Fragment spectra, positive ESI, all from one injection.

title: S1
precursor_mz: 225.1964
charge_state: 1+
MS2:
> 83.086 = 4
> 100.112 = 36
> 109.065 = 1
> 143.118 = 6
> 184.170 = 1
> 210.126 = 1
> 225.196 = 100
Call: Dicyclohexylurea, O=C(NC1CCCCC1)NC1CCCCC1; C13H24N2O, [M+H]+. No standard was run. Class: Organic carbonic acids and derivatives. RT 505 s.
Annotated peaks: 83.086: C6H11+ loss of C7H14N2O | 100.112: C6H14N+ loss of C7H11NO | 143.118: C7H15N2O+ loss of C6H10 | 225.196: C13H25N2O+ (precursor)
Candidates for C13H24N2O [M+H]+, with the chance of each: 98% Dicyclohexylurea, O=C(NC1CCCCC1)NC1CCCCC1 | 2% none of these

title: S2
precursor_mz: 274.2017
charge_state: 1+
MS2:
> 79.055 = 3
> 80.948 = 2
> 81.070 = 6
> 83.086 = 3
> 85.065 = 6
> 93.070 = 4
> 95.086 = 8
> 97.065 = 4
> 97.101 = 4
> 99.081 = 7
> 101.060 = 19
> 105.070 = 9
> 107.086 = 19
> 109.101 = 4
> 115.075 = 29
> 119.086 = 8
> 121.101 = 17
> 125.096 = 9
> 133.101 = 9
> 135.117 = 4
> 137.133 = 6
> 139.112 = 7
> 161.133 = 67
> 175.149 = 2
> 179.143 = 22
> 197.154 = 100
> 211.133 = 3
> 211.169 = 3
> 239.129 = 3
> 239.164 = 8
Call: The ion is C14H28NO4+. RT 454 s.
Annotated peaks: 81.070: C6H9+ loss of C8H19NO4 | 85.065: C5H9O+ loss of C9H19NO3 | 95.086: C7H11+ loss of C7H17NO4 | 97.065: C6H9O+ loss of C8H19NO3 | 99.081: C6H11O+ loss of C8H17NO3 | 101.060: C5H9O2+ loss of C9H19NO2 | 105.070: C8H9+ loss of C6H19NO4 | 107.086: C8H11+ loss of C6H17NO4 | 109.101: C8H13+ loss of C6H15NO4 | 115.075: C6H11O2+ loss of C8H17NO2 | 119.086: C9H11+ loss of C5H17NO4 | 121.101: C9H13+ loss of C5H15NO4 | 125.096: C8H13O+ loss of C6H15NO3 | 133.101: C10H13+ loss of C4H15NO4 | 135.117: C10H15+ loss of C4H13NO4 | 137.133: C10H17+ loss of C4H11NO4 | 139.112: C9H15O+ loss of C5H13NO3 | 161.133: C12H17+ loss of C2H11NO4 | 179.143: C12H19O+ loss of C2H9NO3 | 197.154: C12H21O2+ loss of C2H7NO2 | 239.164: C14H23O3+ loss of H2O + NH3

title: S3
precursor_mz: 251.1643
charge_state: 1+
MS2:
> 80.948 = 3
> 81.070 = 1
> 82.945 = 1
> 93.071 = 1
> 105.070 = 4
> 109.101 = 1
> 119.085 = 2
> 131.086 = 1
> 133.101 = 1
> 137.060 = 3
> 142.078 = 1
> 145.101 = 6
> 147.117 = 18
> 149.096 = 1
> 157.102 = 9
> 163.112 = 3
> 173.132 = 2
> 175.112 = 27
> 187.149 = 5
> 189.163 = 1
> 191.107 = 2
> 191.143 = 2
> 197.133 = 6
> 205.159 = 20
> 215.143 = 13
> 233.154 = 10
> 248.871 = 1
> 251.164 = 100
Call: C15H23O3+; most likely C15H22O3 as [M+H]+. No structure assigned. RT 493 s.
Annotated peaks: 93.071: C7H9+ loss of C8H14O3 | 105.070: C8H9+ loss of C7H14O3 | 119.085: C9H11+ loss of C6H12O3 | 131.086: C10H11+ loss of C5H12O3 | 137.060: C8H9O2+ loss of C7H14O | 145.101: C11H13+ loss of C4H10O3 | 147.117: C11H15+ loss of C4H8O3 | 149.096: C10H13O+ loss of C5H10O2 | 157.102: C12H13+ loss of C3H10O3 | 163.112: C11H15O+ loss of C4H8O2 | 173.132: C13H17+ loss of C2H6O3 | 175.112: C12H15O+ loss of C3H8O2 | 187.149: C14H19+ loss of CH2O2 + H2O | 191.107: C12H15O2+ loss of C3H8O | 191.143: C13H19O+ loss of C2H4O2 | 197.133: C15H17+ loss of 3 H2O | 205.159: C14H21O+ loss of CH2O2 | 215.143: C15H19O+ loss of 2 H2O | 233.154: C15H21O2+ loss of H2O | 251.164: C15H23O3+ (precursor)

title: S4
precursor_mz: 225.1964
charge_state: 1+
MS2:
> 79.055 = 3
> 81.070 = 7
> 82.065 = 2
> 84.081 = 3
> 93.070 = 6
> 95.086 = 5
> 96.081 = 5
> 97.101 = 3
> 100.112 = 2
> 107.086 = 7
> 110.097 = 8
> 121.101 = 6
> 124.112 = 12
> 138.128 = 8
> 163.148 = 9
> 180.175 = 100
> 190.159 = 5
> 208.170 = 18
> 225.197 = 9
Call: The ion is C13H25N2O+. RT 483 s.
Annotated peaks: 81.070: C6H9+ loss of C7H16N2O | 93.070: C7H9+ loss of C6H16N2O | 95.086: C7H11+ loss of C6H14N2O | 96.081: C6H10N+ loss of C7H15NO | 107.086: C8H11+ loss of C5H14N2O | 110.097: C7H12N+ loss of C6H13NO | 121.101: C9H13+ loss of C4H12N2O | 124.112: C8H14N+ loss of C5H11NO | 138.128: C9H16N+ loss of C4H9NO | 163.148: C12H19+ loss of CH6N2O | 180.175: C12H22N+ loss of CH3NO | 190.159: C13H20N+ loss of H2O + NH3 | 208.170: C13H22NO+ loss of NH3 | 225.197: C13H25N2O+ (precursor)

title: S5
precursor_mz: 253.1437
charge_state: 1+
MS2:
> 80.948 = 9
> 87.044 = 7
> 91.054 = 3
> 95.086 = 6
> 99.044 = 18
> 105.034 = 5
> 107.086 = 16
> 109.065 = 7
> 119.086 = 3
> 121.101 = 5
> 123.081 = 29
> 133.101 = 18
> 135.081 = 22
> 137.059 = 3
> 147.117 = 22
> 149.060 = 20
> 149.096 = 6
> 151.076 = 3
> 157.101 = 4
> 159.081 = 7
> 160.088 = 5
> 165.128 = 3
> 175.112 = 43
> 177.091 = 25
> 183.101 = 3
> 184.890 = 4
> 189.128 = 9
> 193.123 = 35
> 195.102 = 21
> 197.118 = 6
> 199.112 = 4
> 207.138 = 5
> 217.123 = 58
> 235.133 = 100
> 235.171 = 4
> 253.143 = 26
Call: C14H21O4+; most likely C14H20O4 as [M+H]+. No structure assigned. RT 465 s.
Annotated peaks: 87.044: C4H7O2+ loss of C10H14O2 | 95.086: C7H11+ loss of C7H10O4 | 99.044: C5H7O2+ loss of C9H14O2 | 105.034: C7H5O+ loss of C7H16O3 | 107.086: C8H11+ loss of C6H10O4 | 109.065: C7H9O+ loss of C7H12O3 | 121.101: C9H13+ loss of C5H8O4 | 123.081: C8H11O+ loss of C6H10O3 | 133.101: C10H13+ loss of C4H8O4 | 135.081: C9H11O+ loss of C5H10O3 | 147.117: C11H15+ loss of C3H6O4 | 149.060: C9H9O2+ loss of C5H12O2 | 149.096: C10H13O+ loss of C4H8O3 | 157.101: C12H13+ loss of C2H8O4 | 159.081: C11H11O+ loss of C3H10O3 | 175.112: C12H15O+ loss of C2H6O3 | 177.091: C11H13O2+ loss of C3H8O2 | 189.128: C13H17O+ loss of CH2O2 + H2O | 193.123: C12H17O2+ loss of C2H4O2 | 195.102: C11H15O3+ loss of C3H6O | 197.118: C11H17O3+ loss of C3H4O | 207.138: C13H19O2+ loss of CH2O2 | 217.123: C14H17O2+ loss of 2 H2O | 235.133: C14H19O3+ loss of H2O | 253.143: C14H21O4+ (precursor)

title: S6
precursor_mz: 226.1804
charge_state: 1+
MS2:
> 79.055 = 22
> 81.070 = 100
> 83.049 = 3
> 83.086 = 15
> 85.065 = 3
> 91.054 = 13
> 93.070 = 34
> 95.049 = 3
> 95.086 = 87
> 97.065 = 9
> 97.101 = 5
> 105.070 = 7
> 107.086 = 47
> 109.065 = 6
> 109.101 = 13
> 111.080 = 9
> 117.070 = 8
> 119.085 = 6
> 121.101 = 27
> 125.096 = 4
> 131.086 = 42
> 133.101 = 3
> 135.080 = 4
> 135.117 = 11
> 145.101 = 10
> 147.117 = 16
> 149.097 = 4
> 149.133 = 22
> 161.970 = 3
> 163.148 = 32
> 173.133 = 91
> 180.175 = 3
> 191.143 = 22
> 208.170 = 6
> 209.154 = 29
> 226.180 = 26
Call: Level 3: related to the [M+H-H2O]+ ion of Brassylic acid, O=C(O)CCCCCCCCCCCC(=O)O, with +HN -O (-0.9840 Da). Ion formula C13H24NO2+. Most simply O replaced by NH (such as acid to amide), position undetermined. Treat the relationship as a lead only. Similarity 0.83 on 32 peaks. RT 453 s.
Annotated peaks: 79.055: C6H7+ loss of C7H17NO2 | 81.070: C6H9+ loss of C7H15NO2 | 83.049: C5H7O+ loss of C8H17NO | 83.086: C6H11+ loss of C7H13NO2 | 85.065: C5H9O+ loss of C8H15NO | 91.054: C7H7+ loss of C6H17NO2 | 93.070: C7H9+ loss of C6H15NO2 | 95.086: C7H11+ loss of C6H13NO2 | 97.065: C6H9O+ loss of C7H15NO | 97.101: C7H13+ loss of C6H11NO2 | 105.070: C8H9+ loss of C5H15NO2 | 107.086: C8H11+ loss of C5H13NO2 | 109.101: C8H13+ loss of C5H11NO2 | 111.080: C7H11O+ loss of C6H13NO | 117.070: C9H9+ loss of C4H15NO2 | 119.085: C9H11+ loss of C4H13NO2 | 121.101: C9H13+ loss of C4H11NO2 | 125.096: C8H13O+ loss of C5H11NO | 131.086: C10H11+ loss of C3H13NO2 | 135.117: C10H15+ loss of C3H9NO2 | 145.101: C11H13+ loss of C2H11NO2 | 147.117: C11H15+ loss of C2H9NO2 | 149.133: C11H17+ loss of C2H7NO2 | 163.148: C12H19+ loss of CH5NO2 | 173.133: C13H17+ loss of 2 H2O + NH3 | 180.175: C12H22N+ loss of CH2O2 | 191.143: C13H19O+ loss of H2O + NH3 | 208.170: C13H22NO+ loss of H2O | 209.154: C13H21O2+ loss of NH3 | 226.180: C13H24NO2+ (precursor)

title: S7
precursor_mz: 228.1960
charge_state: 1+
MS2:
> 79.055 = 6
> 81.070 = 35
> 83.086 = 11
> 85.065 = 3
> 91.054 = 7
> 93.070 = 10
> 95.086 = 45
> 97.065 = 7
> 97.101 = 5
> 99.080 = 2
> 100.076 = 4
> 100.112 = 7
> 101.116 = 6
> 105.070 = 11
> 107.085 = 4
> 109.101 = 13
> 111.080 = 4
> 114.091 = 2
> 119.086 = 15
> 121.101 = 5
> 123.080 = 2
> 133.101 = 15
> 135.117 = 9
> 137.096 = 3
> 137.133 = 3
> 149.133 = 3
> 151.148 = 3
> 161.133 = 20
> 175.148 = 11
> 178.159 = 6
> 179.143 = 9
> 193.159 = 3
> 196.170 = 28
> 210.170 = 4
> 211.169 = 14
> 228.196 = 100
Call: C13H26NO2+; most likely C13H25NO2 as [M+H]+. No structure assigned. RT 503 s.
Annotated peaks: 79.055: C6H7+ loss of C7H19NO2 | 81.070: C6H9+ loss of C7H17NO2 | 83.086: C6H11+ loss of C7H15NO2 | 85.065: C5H9O+ loss of C8H17NO | 91.054: C7H7+ loss of C6H19NO2 | 93.070: C7H9+ loss of C6H17NO2 | 95.086: C7H11+ loss of C6H15NO2 | 97.065: C6H9O+ loss of C7H17NO | 97.101: C7H13+ loss of C6H13NO2 | 99.080: C6H11O+ loss of C7H15NO | 100.076: C5H10NO+ loss of C8H16O | 100.112: C6H14N+ loss of C7H12O2 | 105.070: C8H9+ loss of C5H17NO2 | 107.085: C8H11+ loss of C5H15NO2 | 109.101: C8H13+ loss of C5H13NO2 | 111.080: C7H11O+ loss of C6H15NO | 114.091: C6H12NO+ loss of C7H14O | 119.086: C9H11+ loss of C4H15NO2 | 121.101: C9H13+ loss of C4H13NO2 | 123.080: C8H11O+ loss of C5H15NO | 133.101: C10H13+ loss of C3H13NO2 | 135.117: C10H15+ loss of C3H11NO2 | 137.133: C10H17+ loss of C3H9NO2 | 149.133: C11H17+ loss of C2H9NO2 | 151.148: C11H19+ loss of C2H7NO2 | 161.133: C12H17+ loss of CH9NO2 | 175.148: C13H19+ loss of 2 H2O + NH3 | 178.159: C12H20N+ loss of CH6O2 | 179.143: C12H19O+ loss of CH7NO | 193.159: C13H21O+ loss of H2O + NH3 | 196.170: C12H22NO+ loss of CH4O | 211.169: C13H23O2+ loss of NH3 | 228.196: C13H26NO2+ (precursor)

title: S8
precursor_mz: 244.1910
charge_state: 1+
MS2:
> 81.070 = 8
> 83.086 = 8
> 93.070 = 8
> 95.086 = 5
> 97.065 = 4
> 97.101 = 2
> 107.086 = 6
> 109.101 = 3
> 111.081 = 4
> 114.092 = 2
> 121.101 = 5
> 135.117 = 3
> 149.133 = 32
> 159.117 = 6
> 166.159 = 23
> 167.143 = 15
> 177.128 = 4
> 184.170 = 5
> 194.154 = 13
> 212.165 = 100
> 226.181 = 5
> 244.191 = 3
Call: The ion is C13H26NO3+. Class: Fatty Acyls. RT 487 s.
Annotated peaks: 81.070: C6H9+ loss of C7H17NO3 | 83.086: C6H11+ loss of C7H15NO3 | 93.070: C7H9+ loss of C6H17NO3 | 95.086: C7H11+ loss of C6H15NO3 | 97.065: C6H9O+ loss of C7H17NO2 | 107.086: C8H11+ loss of C5H15NO3 | 111.081: C7H11O+ loss of C6H15NO2 | 121.101: C9H13+ loss of C4H13NO3 | 149.133: C11H17+ loss of C2H9NO3 | 159.117: C12H15+ loss of CH11NO3 | 166.159: C11H20N+ loss of C2H6O3 | 167.143: C11H19O+ loss of C2H7NO2 | 184.170: C11H22NO+ loss of C2H4O2 | 194.154: C12H20NO+ loss of CH6O2 | 212.165: C12H22NO2+ loss of CH4O | 226.181: C13H24NO2+ loss of H2O | 244.191: C13H26NO3+ (precursor)

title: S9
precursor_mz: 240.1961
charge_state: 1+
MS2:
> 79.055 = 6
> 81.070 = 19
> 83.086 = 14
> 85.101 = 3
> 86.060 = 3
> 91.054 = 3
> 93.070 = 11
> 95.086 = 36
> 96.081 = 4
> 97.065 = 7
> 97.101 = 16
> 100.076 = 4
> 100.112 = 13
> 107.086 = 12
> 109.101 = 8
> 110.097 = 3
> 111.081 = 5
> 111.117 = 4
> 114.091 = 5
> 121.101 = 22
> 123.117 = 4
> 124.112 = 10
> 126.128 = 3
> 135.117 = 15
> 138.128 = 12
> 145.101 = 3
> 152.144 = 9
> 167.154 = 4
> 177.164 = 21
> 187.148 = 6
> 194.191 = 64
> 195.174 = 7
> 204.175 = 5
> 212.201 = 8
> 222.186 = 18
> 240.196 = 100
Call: The ion is C14H26NO2+. RT 475 s.
Annotated peaks: 79.055: C6H7+ loss of C8H19NO2 | 81.070: C6H9+ loss of C8H17NO2 | 83.086: C6H11+ loss of C8H15NO2 | 85.101: C6H13+ loss of C8H13NO2 | 86.060: C4H8NO+ loss of C10H18O | 91.054: C7H7+ loss of C7H19NO2 | 93.070: C7H9+ loss of C7H17NO2 | 95.086: C7H11+ loss of C7H15NO2 | 96.081: C6H10N+ loss of C8H16O2 | 97.065: C6H9O+ loss of C8H17NO | 97.101: C7H13+ loss of C7H13NO2 | 100.076: C5H10NO+ loss of C9H16O | 100.112: C6H14N+ loss of C8H12O2 | 107.086: C8H11+ loss of C6H15NO2 | 109.101: C8H13+ loss of C6H13NO2 | 110.097: C7H12N+ loss of C7H14O2 | 111.081: C7H11O+ loss of C7H15NO | 111.117: C8H15+ loss of C6H11NO2 | 114.091: C6H12NO+ loss of C8H14O | 121.101: C9H13+ loss of C5H13NO2 | 123.117: C9H15+ loss of C5H11NO2 | 124.112: C8H14N+ loss of C6H12O2 | 126.128: C8H16N+ loss of C6H10O2 | 135.117: C10H15+ loss of C4H11NO2 | 138.128: C9H16N+ loss of C5H10O2 | 145.101: C11H13+ loss of C3H13NO2 | 152.144: C10H18N+ loss of C4H8O2 | 177.164: C13H21+ loss of CH5NO2 | 187.148: C14H19+ loss of 2 H2O + NH3 | 194.191: C13H24N+ loss of CH2O2 | 195.174: C13H23O+ loss of CH3NO | 204.175: C14H22N+ loss of 2 H2O | 212.201: C13H26NO+ loss of CO | 222.186: C14H24NO+ loss of H2O | 240.196: C14H26NO2+ (precursor)

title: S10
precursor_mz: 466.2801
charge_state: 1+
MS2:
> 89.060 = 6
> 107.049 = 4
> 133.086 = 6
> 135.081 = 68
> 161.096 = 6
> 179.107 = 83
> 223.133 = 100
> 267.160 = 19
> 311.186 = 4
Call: The ion is C25H40NO7+. Class: Benzene and substituted derivatives. RT 493 s.
Annotated peaks: 135.081: C9H11O+ | 161.096: C11H13O+ | 179.107: C11H15O2+ | 223.133: C13H19O3+ | 267.160: C15H23O4+ loss of C10H17NO3 | 311.186: C17H27O5+ loss of C8H13NO2

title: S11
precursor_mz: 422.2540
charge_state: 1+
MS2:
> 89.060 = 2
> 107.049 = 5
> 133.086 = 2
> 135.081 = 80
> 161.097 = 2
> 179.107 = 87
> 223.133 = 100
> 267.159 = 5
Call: The ion is C23H36NO6+. Class: Benzene and substituted derivatives. RT 486 s.
Annotated peaks: 107.049: C7H7O+ | 135.081: C9H11O+ | 179.107: C11H15O2+ | 223.133: C13H19O3+ loss of C10H17NO3 | 267.159: C15H23O4+ loss of C8H13NO2

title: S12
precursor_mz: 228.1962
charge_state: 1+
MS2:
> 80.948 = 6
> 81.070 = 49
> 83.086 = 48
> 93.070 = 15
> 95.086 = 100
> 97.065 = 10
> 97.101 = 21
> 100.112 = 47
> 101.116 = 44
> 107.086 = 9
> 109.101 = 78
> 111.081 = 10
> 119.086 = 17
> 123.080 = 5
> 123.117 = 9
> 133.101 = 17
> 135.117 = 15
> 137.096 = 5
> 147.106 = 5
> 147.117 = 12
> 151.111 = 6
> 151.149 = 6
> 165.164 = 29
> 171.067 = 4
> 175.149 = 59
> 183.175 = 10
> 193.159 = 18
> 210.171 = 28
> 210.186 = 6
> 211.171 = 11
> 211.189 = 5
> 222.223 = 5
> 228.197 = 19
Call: The ion is C13H26NO2+. Class: Fatty Acyls. RT 451 s.
Annotated peaks: 81.070: C6H9+ loss of C7H17NO2 | 83.086: C6H11+ loss of C7H15NO2 | 93.070: C7H9+ loss of C6H17NO2 | 95.086: C7H11+ loss of C6H15NO2 | 97.065: C6H9O+ loss of C7H17NO | 97.101: C7H13+ loss of C6H13NO2 | 100.112: C6H14N+ loss of C7H12O2 | 107.086: C8H11+ loss of C5H15NO2 | 109.101: C8H13+ loss of C5H13NO2 | 111.081: C7H11O+ loss of C6H15NO | 119.086: C9H11+ loss of C4H15NO2 | 123.080: C8H11O+ loss of C5H15NO | 123.117: C9H15+ loss of C4H11NO2 | 133.101: C10H13+ loss of C3H13NO2 | 135.117: C10H15+ loss of C3H11NO2 | 147.117: C11H15+ loss of C2H11NO2 | 151.111: C10H15O+ loss of C3H11NO | 151.149: C11H19+ loss of C2H7NO2 | 165.164: C12H21+ loss of CH5NO2 | 175.149: C13H19+ loss of 2 H2O + NH3 | 183.175: C12H23O+ loss of CH3NO | 193.159: C13H21O+ loss of H2O + NH3 | 210.186: C13H24NO+ loss of H2O | 228.197: C13H26NO2+ (precursor)

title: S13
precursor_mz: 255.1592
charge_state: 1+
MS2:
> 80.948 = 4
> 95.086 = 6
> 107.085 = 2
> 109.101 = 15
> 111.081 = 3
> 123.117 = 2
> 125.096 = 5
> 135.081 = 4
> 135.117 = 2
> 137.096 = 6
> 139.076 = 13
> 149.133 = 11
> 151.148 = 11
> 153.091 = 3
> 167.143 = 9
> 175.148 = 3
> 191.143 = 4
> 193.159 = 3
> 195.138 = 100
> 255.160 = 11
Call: The ion is C14H23O4+. RT 502 s.
Annotated peaks: 95.086: C7H11+ loss of C7H12O4 | 109.101: C8H13+ loss of C6H10O4 | 125.096: C8H13O+ loss of C6H10O3 | 135.081: C9H11O+ loss of C5H12O3 | 137.096: C9H13O+ loss of C5H10O3 | 139.076: C8H11O2+ loss of C6H12O2 | 149.133: C11H17+ loss of C3H6O4 | 151.148: C11H19+ loss of C3H4O4 | 167.143: C11H19O+ loss of C3H4O3 | 195.138: C12H19O2+ loss of C2H4O2 | 255.160: C14H23O4+ (precursor)

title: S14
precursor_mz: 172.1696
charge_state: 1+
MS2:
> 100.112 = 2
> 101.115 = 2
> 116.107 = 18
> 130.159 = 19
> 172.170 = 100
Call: C10H22NO+; most likely C10H21NO as [M+H]+. No structure assigned. Class: Carboxylic acids and derivatives. RT 495 s.
Annotated peaks: 100.112: C6H14N+ loss of C4H8O | 116.107: C6H14NO+ loss of C4H8 | 130.159: C8H20N+ loss of C2H2O | 172.170: C10H22NO+ (precursor)
Candidates for C10H21NO [M+H]+, with the chance of each: 40% N,N-Dibutylacetamide, CCCCN(CCCC)C(C)=O | 60% none of these

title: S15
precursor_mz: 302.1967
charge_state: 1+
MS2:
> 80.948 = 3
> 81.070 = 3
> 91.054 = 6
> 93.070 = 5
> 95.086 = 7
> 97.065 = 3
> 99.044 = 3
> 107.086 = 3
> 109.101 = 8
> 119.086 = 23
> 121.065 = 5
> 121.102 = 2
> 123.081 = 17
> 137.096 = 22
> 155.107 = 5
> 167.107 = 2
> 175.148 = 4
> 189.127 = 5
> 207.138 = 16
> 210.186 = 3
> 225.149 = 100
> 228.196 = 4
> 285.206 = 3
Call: C15H28NO5+; most likely C15H24O5 as [M+NH4]+. No structure assigned. RT 454 s.
Annotated peaks: 91.054: C7H7+ | 93.070: C7H9+ | 95.086: C7H11+ | 109.101: C8H13+ loss of C7H15NO5 | 119.086: C9H11+ loss of C6H17NO5 | 121.065: C8H9O+ loss of C7H19NO4 | 123.081: C8H11O+ loss of C7H17NO4 | 137.096: C9H13O+ loss of C6H15NO4 | 155.107: C9H15O2+ loss of C6H13NO3 | 189.127: C13H17O+ loss of C2H11NO4 | 207.138: C13H19O2+ loss of C2H9NO3 | 225.149: C13H21O3+ loss of C2H7NO2 | 228.196: C13H26NO2+ loss of C2H2O3

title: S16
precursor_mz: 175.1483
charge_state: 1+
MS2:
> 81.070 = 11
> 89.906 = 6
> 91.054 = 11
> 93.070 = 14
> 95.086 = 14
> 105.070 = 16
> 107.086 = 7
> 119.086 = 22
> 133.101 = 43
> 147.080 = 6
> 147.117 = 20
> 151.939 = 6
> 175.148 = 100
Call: The ion is C13H19+. RT 483 s.
Annotated peaks: 81.070: C6H9+ loss of C7H10 | 91.054: C7H7+ loss of C6H12 | 93.070: C7H9+ loss of C6H10 | 95.086: C7H11+ loss of C6H8 | 105.070: C8H9+ loss of C5H10 | 107.086: C8H11+ loss of C5H8 | 119.086: C9H11+ loss of C4H8 | 133.101: C10H13+ loss of C3H6 | 147.117: C11H15+ loss of C2H4 | 175.148: C13H19+ (precursor)

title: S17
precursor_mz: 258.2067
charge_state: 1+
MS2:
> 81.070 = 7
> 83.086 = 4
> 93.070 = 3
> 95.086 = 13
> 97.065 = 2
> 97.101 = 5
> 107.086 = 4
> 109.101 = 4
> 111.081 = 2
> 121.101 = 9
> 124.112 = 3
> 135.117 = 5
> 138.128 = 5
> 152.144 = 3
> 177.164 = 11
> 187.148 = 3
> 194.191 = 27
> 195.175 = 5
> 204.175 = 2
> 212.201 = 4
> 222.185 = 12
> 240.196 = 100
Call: C14H28NO3+; most likely C14H27NO3 as [M+H]+. No structure assigned. Class: Fatty Acyls. RT 475 s.
Annotated peaks: 81.070: C6H9+ loss of C8H19NO3 | 83.086: C6H11+ loss of C8H17NO3 | 95.086: C7H11+ loss of C7H17NO3 | 97.101: C7H13+ loss of C7H15NO3 | 107.086: C8H11+ loss of C6H17NO3 | 109.101: C8H13+ loss of C6H15NO3 | 121.101: C9H13+ loss of C5H15NO3 | 135.117: C10H15+ loss of C4H13NO3 | 138.128: C9H16N+ loss of C5H12O3 | 177.164: C13H21+ loss of CH7NO3 | 194.191: C13H24N+ loss of CH2O2 + H2O | 195.175: C13H23O+ loss of CH5NO2 | 212.201: C13H26NO+ loss of CH2O2 | 222.185: C14H24NO+ loss of 2 H2O | 240.196: C14H26NO2+ loss of H2O
Candidates for C14H27NO3 [M+H]+, with the chance of each: 12% 14-amino-14-oxotetradecanoic acid, NC(=O)CCCCCCCCCCCCC(=O)O (in silico) | 6% 14-amino-7-oxotetradecanoic acid, NCCCCCCCC(=O)CCCCCC(=O)O | 82% none of these

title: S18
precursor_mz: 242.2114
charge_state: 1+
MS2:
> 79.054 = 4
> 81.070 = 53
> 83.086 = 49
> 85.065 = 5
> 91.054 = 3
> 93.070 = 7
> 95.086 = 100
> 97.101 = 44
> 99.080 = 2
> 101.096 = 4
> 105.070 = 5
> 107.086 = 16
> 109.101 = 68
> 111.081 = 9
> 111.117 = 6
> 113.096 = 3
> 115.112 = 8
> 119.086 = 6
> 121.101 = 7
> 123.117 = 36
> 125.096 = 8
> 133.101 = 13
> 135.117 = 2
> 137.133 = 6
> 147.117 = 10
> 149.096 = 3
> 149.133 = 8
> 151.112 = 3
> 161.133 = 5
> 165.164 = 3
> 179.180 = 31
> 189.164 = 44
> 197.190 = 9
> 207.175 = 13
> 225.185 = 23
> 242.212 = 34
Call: The ion is C14H28NO2+. RT 499 s.
Annotated peaks: 81.070: C6H9+ loss of C8H19NO2 | 83.086: C6H11+ loss of C8H17NO2 | 85.065: C5H9O+ loss of C9H19NO | 93.070: C7H9+ loss of C7H19NO2 | 95.086: C7H11+ loss of C7H17NO2 | 97.101: C7H13+ loss of C7H15NO2 | 105.070: C8H9+ loss of C6H19NO2 | 107.086: C8H11+ loss of C6H17NO2 | 109.101: C8H13+ loss of C6H15NO2 | 111.081: C7H11O+ loss of C7H17NO | 111.117: C8H15+ loss of C6H13NO2 | 115.112: C7H15O+ loss of C7H13NO | 119.086: C9H11+ loss of C5H17NO2 | 121.101: C9H13+ loss of C5H15NO2 | 123.117: C9H15+ loss of C5H13NO2 | 125.096: C8H13O+ loss of C6H15NO | 133.101: C10H13+ loss of C4H15NO2 | 137.133: C10H17+ loss of C4H11NO2 | 147.117: C11H15+ loss of C3H13NO2 | 149.133: C11H17+ loss of C3H11NO2 | 161.133: C12H17+ loss of C2H11NO2 | 179.180: C13H23+ loss of CH5NO2 | 189.164: C14H21+ loss of 2 H2O + NH3 | 197.190: C13H25O+ loss of CH3NO | 207.175: C14H23O+ loss of H2O + NH3 | 225.185: C14H25O2+ loss of NH3 | 242.212: C14H28NO2+ (precursor)

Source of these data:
Source given for the study: Ocean Environmental Samples
Acquired on: Q Exactive
Method: Q Exactive
Title: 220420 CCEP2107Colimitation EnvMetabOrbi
